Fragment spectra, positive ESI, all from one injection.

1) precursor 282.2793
79.0545 5 C6H7+
81.0701 26 C6H9+
83.0858 45 C6H11+
85.1013 10 C6H13+
86.0602 8 C4H8NO+
93.0700 13 C7H9+
95.0857 36 C7H11+
97.0649 15 C6H9O+
97.1013 49 C7H13+
100.0757 17 C5H10NO+
107.0857 13 C8H11+
109.1014 19 C8H13+
111.0805 14 C7H11O+
111.1170 21 C8H15+
114.0916 21 C6H12NO+
121.1013 22
123.1169 10
125.0964 12 C8H13O+
125.1326 6 C9H17+
128.1071 14 C7H14NO+
135.1171 29
137.1325 7 C10H17+
139.1119 9 C9H15O+
142.1230 7 C8H16NO+
149.1328 21 C11H17+
151.1480 6 C11H19+
153.1272 5 C10H17O+
156.1386 3 C9H18NO+
163.1483 13
165.1637 6 C12H21+
177.1640 10
191.1796 6
205.1951 3 C15H25+ (C3H11NO lost)
247.2423 40 C18H31+ (H2O + NH3 lost)
265.2529 33 C18H33O+ (NH3 lost)
282.2792 100 C18H36NO+ precursor
Annotation?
Composition C18H36NO+; not identified further. Likely class: Fatty Acyls. It comes off at 11.3 min.

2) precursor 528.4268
81.0701 5 C6H9+
83.0858 16 C6H11+
95.0857 8 C7H11+
97.1013 7 C7H13+
107.0857 4 C8H11+
109.1014 9 C8H13+
111.1170 4
113.0598 8 C6H9O2+
121.1014 6
123.1169 11
133.1014 7 C10H13+
135.1169 8
137.0963 5 C9H13O+
137.1326 5 C10H17+
149.1327 5 C11H17+
151.1121 10
153.1274 5 C10H17O+
165.1278 4 C11H17O+
169.1225 7 C10H17O2+
193.1584 4
245.2271 7 C18H29+
249.2216 11 C17H29O+
263.2371 8 C18H31O+
287.2732 8 C21H35+
289.2528 8 C20H33O+
305.2838 21 C21H37O+
369.3514 4
387.3627 36 C27H47O+
397.3470 17 C28H45O+
405.3735 16 C27H49O2+
415.3576 78 C28H47O2+
433.3682 100 C28H49O3+ (C2H9NO3 lost)
443.3525 4
447.3920 5
461.3634 6 C29H49O4+ (CH9NO2 lost)
465.3950 23 C29H53O4+ (CH5NO2 lost)
Best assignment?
Composition C30H58NO6+; not identified further. Likely class: Fatty Acyls. It comes off at 11.3 min.

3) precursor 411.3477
81.0701 19 C6H9+
83.0858 100 C6H11+
85.1014 7 C6H13+
95.0857 33 C7H11+
97.1014 17 C7H13+
107.0857 3
109.1014 27 C8H13+
111.1170 10 C8H15+
123.1170 78
125.1326 6 C9H17+
135.1170 4
137.1327 54 C10H17+
141.1275 4 C9H17O+
149.1327 4
151.1484 22 C11H19+
165.1639 9 C12H21+
179.1796 4
221.2264 10 C16H29+
239.2373 26 C16H31O+
249.2594 5
263.2730 8 C19H35+
267.2323 24 C17H31O2+
283.2632 3
319.3368 23 C23H43+ (C2H4O4 lost)
329.3206 10 C24H41+ (CH6O4 lost)
347.3316 25 C24H43O+ (CH2O2 + H2O lost)
365.3420 27 C24H45O2+ (CH2O2 lost)
375.3268 7 C25H43O2+ (2 H2O lost)
What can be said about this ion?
Composition C25H47O4+; not identified further. It comes off at 11.3 min.

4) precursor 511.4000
81.0701 12 C6H9+
83.0857 9 C6H11+
95.0856 17 C7H11+
97.1013 10 C7H13+
107.0856 6 C8H11+
109.1013 23 C8H13+
111.0806 3
111.1169 5 C8H15+
113.0597 4 C6H9O2+
121.1013 5
123.1169 100
125.0964 5 C8H13O+
133.1013 10 C10H13+
135.1167 4
137.1329 5 C10H17+
151.1119 62
163.1484 4 C12H19+
183.1382 53 C11H19O2+
191.1431 8 C13H19O+
221.2267 8 C16H29+
239.2372 17 C16H31O+
245.2274 3
265.2528 6 C18H33O+
267.2320 13 C17H31O2+
289.2520 4
291.2675 4 C20H35O+
305.2837 20 C21H37O+
309.2777 3
323.2953 8 C21H39O2+
387.3628 16 C27H47O+
397.3473 9 C28H45O+
405.3734 13 C27H49O2+
415.3576 44 C28H47O2+ (C2H8O4 lost)
433.3682 51 C28H49O3+ (C2H6O3 lost)
443.3532 7 C29H47O3+ (CH8O3 lost)
465.3945 12 C29H53O4+ (CH2O2 lost)
Best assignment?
Ion C30H55O6+, likely [M+H]+ of C30H54O6; structure open. It comes off at 11.4 min.

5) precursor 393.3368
81.0701 20 C6H9+
83.0857 100 C6H11+
85.1011 4 C6H13+
95.0856 28 C7H11+
97.1013 16 C7H13+
109.1014 23 C8H13+
111.1171 9 C8H15+
116.0530 25
121.1013 6
123.0803 3
123.1169 70
125.1325 4
133.1014 6 C10H13+
135.1169 19
137.1326 56 C10H17+
151.1122 5
151.1481 5 C11H19+
165.1644 3
172.1156 33
204.0880 7
221.2272 8 C16H29+
239.2366 21 C16H31O+
263.2731 5 C19H35+
267.2322 7 C17H31O2+
319.3365 12 C23H43+ (C2H2O3 lost)
329.3208 11 C24H41+ (CH2O2 + H2O lost)
347.3318 12 C24H43O+ (CH2O2 lost)
375.3268 3
Which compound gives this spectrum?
Composition C25H45O3+; not identified further. It comes off at 11.4 min.

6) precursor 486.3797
83.0858 9 C6H11+
109.1013 5 C8H13+
113.0598 7 C6H9O2+
121.1013 5
133.1015 3
135.1169 6
137.0963 5 C9H13O+
147.1171 5 C11H15+
163.1119 10 C11H15O+
175.1483 13 C13H19+
183.1018 7 C10H15O3+
193.1589 27 C13H21O+
203.1433 3
221.1540 56 C14H21O2+
239.1645 100 C14H23O3+
355.2485 36 C20H35O5+
What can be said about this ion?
Ion C27H52NO6+, likely [M+NH4]+ of C27H48O6; structure open. It comes off at 11.3 min.

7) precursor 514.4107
81.0701 12 C6H9+
83.0856 52 C6H11+
95.0854 26 C7H11+
97.1012 19 C7H13+
99.0805 19 C6H11O+
109.1013 85 C8H13+
111.1169 11 C8H15+
121.1011 12
123.1170 38
133.1014 12 C10H13+
135.1168 22
137.0966 62 C9H13O+
151.1123 29
169.1224 79 C10H17O2+
171.1382 19 C10H19O2+
175.1488 26 C13H19+
193.1589 56 C13H21O+
221.1546 30 C14H21O2+
239.1646 11 C14H23O3+
239.2371 11 C16H31O+
261.1848 23 C17H25O2+
267.2328 19 C17H31O2+
289.1796 23
305.2829 12 C21H37O+
307.1918 11
323.2937 11 C21H39O2+
341.2326 20 C19H33O5+
355.2489 100 C20H35O5+
373.3473 24 C26H45O+
387.3258 11 C26H43O2+
401.3423 77 C27H45O2+
419.3538 67 C27H47O3+ (C2H9NO3 lost)
429.3387 19 C28H45O3+ (CH11NO3 lost)
433.3677 32 C28H49O3+ (CH7NO3 lost)
447.3466 28 C28H47O4+ (CH9NO2 lost)
451.3812 44
Annotation?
Ion C29H56NO6+, likely [M+NH4]+ of C29H52O6; structure open. It comes off at 11.3 min.

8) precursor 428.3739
81.0701 12 C6H9+
83.0857 100 C6H11+
95.0856 16 C7H11+
97.1013 12 C7H13+
107.0856 3
109.1013 18 C8H13+
111.1168 7 C8H15+
119.0856 4 C9H11+
121.1012 8
123.1169 59
125.1326 3
129.0910 3
133.1014 10 C10H13+
135.1169 25
137.1326 63 C10H17+
151.1120 10
151.1479 6 C11H19+
165.1639 4
221.2270 7 C16H29+
239.2372 17 C16H31O+
263.2735 5 C19H35+
267.2319 22 C17H31O2+
305.2835 4
309.2773 4
319.3360 24 C23H43+
329.3202 36 C24H41+ (CH9NO4 lost)
337.2744 3
347.3313 74 C24H43O+ (CH7NO3 lost)
365.3417 41 C24H45O2+ (CH5NO2 lost)
375.3268 9 C25H43O2+ (2 H2O + NH3 lost)
411.3475 14 C25H47O4+ (NH3 lost)
Identity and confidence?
Composition C25H50NO4+; not identified further. Likely class: Fatty Acyls. It comes off at 11.4 min.

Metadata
Source given for the study: environmental samples
MS platform: Q Exactive
Study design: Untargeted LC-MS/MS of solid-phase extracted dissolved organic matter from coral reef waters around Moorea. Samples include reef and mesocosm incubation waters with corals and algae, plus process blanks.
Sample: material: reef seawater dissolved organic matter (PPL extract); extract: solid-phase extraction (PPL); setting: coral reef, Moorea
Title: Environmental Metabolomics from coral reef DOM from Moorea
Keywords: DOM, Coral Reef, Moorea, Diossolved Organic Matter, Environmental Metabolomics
